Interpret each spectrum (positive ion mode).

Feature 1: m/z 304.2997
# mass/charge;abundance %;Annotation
91.0546;49;C7H7+
92.0579;4;
212.2369;27;C14H30N+ (C7H8 lost)
213.2403;5;
304.2993;100;C21H38N+ precursor
Annotation: [M]+ of C21H38N: Benzododecinium, CCCCCCCCCCCC[N+](C)(C)Cc1ccccc1, or an isomer much like it. Class: Benzene and substituted derivatives. Eluted at 5.2 min.
Structure candidates for C21H38N [M]+, most likely first: Benzododecinium, CCCCCCCCCCCC[N+](C)(C)Cc1ccccc1 (96%); none of these (4%)

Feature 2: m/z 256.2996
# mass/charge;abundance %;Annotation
85.1016;1;C6H13+ (C11H25N lost)
95.0859;1;
240.2680;1;C16H34N+ (CH4 lost)
256.2993;100;C17H38N+ precursor
Annotation: The ion is C17H38N+. Class: Organonitrogen compounds. Eluted at 5.3 min.

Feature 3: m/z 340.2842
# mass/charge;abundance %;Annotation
81.0704;10;C6H9+
83.0861;7;C6H11+
91.0546;6;C7H7+
93.0703;7;C7H9+
95.0859;16;C7H11+
97.1015;5;C7H13+
107.0705;4;C4H11O3+
107.0858;6;C8H11+
109.1014;9;C8H13+
121.1012;7;C9H13+
135.1167;6;C10H15+
155.1428;8;C10H19O+ (C10H19NO2 lost)
281.0805;4;
296.2943;100;C19H38NO+ (CO2 lost)
297.2975;12;
322.2735;38;C20H36NO2+ (H2O lost)
323.2563;5;
323.2773;8;
324.2918;4;
340.2868;27;C20H38NO3+ precursor
Annotation: The ion is C20H38NO3+. Eluted at 5.2 min.

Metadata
Source given for the study: environmental samples
MS platform: Q Exactive
Extract: 50% ethanol swab
Material: surface swab
Setting: roommates apartment
Project: MS Human Habitat Group 4
